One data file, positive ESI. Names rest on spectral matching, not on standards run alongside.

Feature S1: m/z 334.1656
strong (>30%): 107.049 [C7H7O+] 133.065 [C9H9O+] 281.116 [C18H17O3+]
medium (5-30%): 81.070 [C6H9+] 93.070 [C7H9+] 95.085 [C7H11+] 97.065 [C6H9O+] 105.070 [C8H9+] 109.065 [C7H9O+] 109.101 [C8H13+] 145.065 [C10H9O+] 145.102 [C11H13+] 161.060 [C10H9O2+] 179.071 [C10H11O3+] 187.075 [C12H11O2+] 205.086 [C12H13O3+] 239.107 [C16H15O2+] 263.106 [C18H15O2+] 263.131 299.126
weak (<5%): 68.994 204.858
Ion C18H24NO5+, likely [M+NH4]+ of C18H20O5; structure open. (p = 0.98). Eluted at 274 s.

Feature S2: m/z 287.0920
strong (>30%): 83.049 [C5H7O+] 139.112 147.044 [C9H7O2+] 167.034 [C8H7O4+] 167.107 287.091 [precursor]
medium (5-30%): 67.018 [C4H3O+] 69.034 [C4H5O+] 91.054 [C7H7+] 93.070 [C7H9+] 95.086 119.049 [C8H7O+] 123.044 [C7H7O2+] 149.097 175.087 186.077 242.138
weak (<5%): 112.076 121.066 121.101 168.065 213.111
Ion C16H15O5+, likely [M+H]+ of C16H14O5; structure open. Likely class: Flavonoids. (p = 0.98). Eluted at 275 s.
Structure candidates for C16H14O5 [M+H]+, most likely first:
  Sakuranetin, COc1cc(O)c2c(c1)OC(c1ccc(O)cc1)CC2=O: 0.24
  Poriol, Cc1c(O)cc2c(c1O)C(=O)CC(c1ccc(O)cc1)O2: 0.09
  5,7,4'-trihydroxy-8-methylflavanone, Cc1c(O)cc(O)c2c1OC(c1ccc(O)cc1)CC2=O: 0.04
  other: 0.63

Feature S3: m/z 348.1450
strong (>30%): 136.062 267.102 [C17H15O3+] 295.097 [C18H15O4+]
medium (5-30%): 107.049 [C7H7O+] 221.096 [C16H13O+] 225.091 [C15H13O2+] 242.104 249.091 [C17H13O2+] 313.107 [C18H17O5+]
weak (<5%): 67.054 79.054 81.070 93.070 109.065 121.101 133.101 145.065 179.086 207.081 [C15H11O+] 277.084 285.112 348.145 [precursor]
Ion C18H22NO6+, likely [M+NH4]+ of C18H18O6; structure open. (p = 0.95). Eluted at 276 s.
Structure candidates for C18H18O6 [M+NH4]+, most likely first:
  O=C(O)CCc1ccc(O)c(-c2cc(CCC(=O)O)ccc2O)c1: 0.09
  2,2-bis(3-hydroxyphenyl)hexanedioic acid, O=C(O)CCCC(C(=O)O)(c1cccc(O)c1)c1cccc(O)c1: 0.04
  O=C(O)CCc1cccc(O)c1-c1c(O)cccc1CCC(=O)O (in silico): 0.03
  other: 0.84

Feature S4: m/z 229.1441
strong (>30%): 81.070 [C6H9+] 147.117 [C11H15+] 165.128 [C11H17O+] 229.143 [precursor]
medium (5-30%): 55.018 [C3H3O+] 67.054 [C5H7+] 69.070 [C5H9+] 79.054 [C6H7+] 91.054 [C7H7+] 93.070 [C7H9+] 95.086 [C7H11+] 97.065 [C6H9O+] 105.070 [C8H9+] 107.086 [C8H11+] 119.086 [C9H11+] 121.101 [C9H13+] 123.117 [C9H15+] 129.070 [C10H9+] 133.101 [C10H13+] 157.101 [C12H13+] 175.112 [C12H15O+] 193.123 [C12H17O2+]
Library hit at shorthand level: FA 12:2;O2 | C12H20O4 | [M+H]+. Only the carbons, unsaturation and extra oxygens of the chain are known. (fatty acid). Eluted at 277 s.

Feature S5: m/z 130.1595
strong (>30%): 88.112 [C5H14N+] 130.159 [precursor]
medium (5-30%): 57.070 [C4H9+] 74.024 74.096 [C4H12N+] 87.004
weak (<5%): 77.999 84.044 84.081 85.065 86.097 91.870 103.054 113.964
The ion is C8H20N+. Likely class: Organonitrogen compounds. (p = 1.00). Eluted at 277 s.

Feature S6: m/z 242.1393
strong (>30%): 83.049 [C5H7O+] 139.112 [C9H15O+] 167.107 [C10H15O2+]
medium (5-30%): 69.034 [C4H5O+] 140.070 [C7H10NO2+]
weak (<5%): 55.055 [C4H7+] 58.082 69.070 92.098 93.069 109.102 112.076 168.066 186.076 242.139 [precursor]
The ion is C12H20NO4+. Likely class: Carboxylic acids and derivatives. (p = 1.00). Eluted at 278 s.

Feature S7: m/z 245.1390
strong (>30%): 91.054 [C7H7+] 93.070 [C7H9+] 121.101 [C9H13+] 245.138 [precursor]
medium (5-30%): 67.054 [C5H7+] 69.070 [C5H9+] 79.054 [C6H7+] 81.070 [C6H9+] 95.086 [C7H11+] 107.049 [C7H7O+] 107.085 [C8H11+] 111.117 [C8H15+] 119.086 [C9H11+] 123.044 [C7H7O2+] 135.117 [C10H15+] 139.112 [C9H15O+] 145.101 [C11H13+] 149.097 [C10H13O+] 163.112 [C11H15O+] 181.122 [C11H17O2+] 191.107 [C12H15O2+] 227.128 [C12H19O4+]
The ion is C12H21O5+. (p = 1.00). Eluted at 278 s.

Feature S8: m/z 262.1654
strong (>30%): 121.101 [C9H13+] 245.138 [C12H21O5+]
medium (5-30%): 67.054 [C5H7+] 69.070 [C5H9+] 79.054 [C6H7+] 81.070 [C6H9+] 93.070 [C7H9+] 95.085 [C7H11+] 99.081 [C6H11O+] 106.065 127.075 [C7H11O2+] 135.117 [C10H15+] 139.112 [C9H15O+] 145.101 [C11H13+] 163.111 [C11H15O+] 181.122 [C11H17O2+] 227.128 [C12H19O4+]
weak (<5%): 107.086 [C8H11+] 111.117 [C8H15+] 119.086 [C9H11+] 125.060 [C7H9O2+] 185.116
The ion is C12H24NO5+. (p = 1.00). Eluted at 279 s.

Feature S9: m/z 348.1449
strong (>30%): 267.101 [C17H15O3+] 295.096 [C18H15O4+]
medium (5-30%): 81.070 [C6H9+] 107.049 [C7H7O+] 136.062 221.096 [C16H13O+] 225.091 [C15H13O2+] 242.104 249.091 [C17H13O2+] 277.084 313.106 [C18H17O5+]
weak (<5%): 69.034 69.070 [C5H9+] 79.054 [C6H7+] 93.070 [C7H9+] 95.086 [C7H11+] 123.080 232.987 244.073 313.163
Ion C18H22NO6+, likely [M+NH4]+ of C18H18O6; structure open. (p = 0.95). Eluted at 280 s.
Structure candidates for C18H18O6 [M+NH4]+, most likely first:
  O=C(O)CCc1ccc(O)c(-c2cc(CCC(=O)O)ccc2O)c1: 0.09
  2,2-bis(3-hydroxyphenyl)hexanedioic acid, O=C(O)CCCC(C(=O)O)(c1cccc(O)c1)c1cccc(O)c1: 0.04
  O=C(O)CCc1cccc(O)c1-c1c(O)cccc1CCC(=O)O (in silico): 0.03
  other: 0.84

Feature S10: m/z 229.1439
strong (>30%): 81.070 [C6H9+] 147.117 [C11H15+] 229.143 [precursor]
medium (5-30%): 55.018 [C3H3O+] 67.054 [C5H7+] 69.070 [C5H9+] 79.054 [C6H7+] 91.054 [C7H7+] 93.070 [C7H9+] 95.086 [C7H11+] 97.065 [C6H9O+] 105.070 [C8H9+] 107.086 [C8H11+] 109.065 [C7H9O+] 119.086 [C9H11+] 121.101 [C9H13+] 123.117 [C9H15+] 129.070 [C10H9+] 157.101 [C12H13+] 165.128 [C11H17O+] 175.112 [C12H15O+] 193.122 [C12H17O2+]
Lipid FA 12:2;O2 (C12H20O4, [M+H]+), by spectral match. Class: fatty acid. Eluted at 280 s.

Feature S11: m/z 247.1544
strong (>30%): 147.117 [C11H15+] 229.143 [C12H21O4+]
medium (5-30%): 67.054 [C5H7+] 69.070 [C5H9+] 79.054 [C6H7+] 81.070 [C6H9+] 91.054 [C7H7+] 93.070 [C7H9+] 95.085 [C7H11+] 97.065 [C6H9O+] 105.070 [C8H9+] 109.065 [C7H9O+] 119.086 [C9H11+] 121.101 [C9H13+] 123.117 [C9H15+] 129.070 [C10H9+] 133.101 [C10H13+] 157.101 [C12H13+] 165.127 [C11H17O+] 175.112 [C12H15O+] 193.123 [C12H17O2+] 211.132 [C12H19O3+]
Ion C12H23O5+, likely [M+H]+ of C12H22O5; structure open. (p = 0.99). Eluted at 280 s.
Structure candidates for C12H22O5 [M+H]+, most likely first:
  3-hydroxydodecanedioic acid, O=C(O)CCCCCCCCC(O)CC(=O)O: 0.30
  6-hydroxydodecanedioic acid, O=C(O)CCCCCC(O)CCCCC(=O)O: 0.08
  5-hydroxydodecanedioic acid, O=C(O)CCCCCCC(O)CCCC(=O)O: 0.05
  other: 0.57

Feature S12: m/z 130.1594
strong (>30%): 88.112 [C5H14N+] 130.159 [precursor]
medium (5-30%): 57.070 [C4H9+] 74.096 [C4H12N+] 87.004
weak (<5%): 74.024 77.999 84.045 84.081 85.065 86.097 96.010 113.964
The ion is C8H20N+. Likely class: Organonitrogen compounds. (p = 1.00). Eluted at 281 s.

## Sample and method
Sample origin: Mus musculus
Acquired on: Q Exactive
Title: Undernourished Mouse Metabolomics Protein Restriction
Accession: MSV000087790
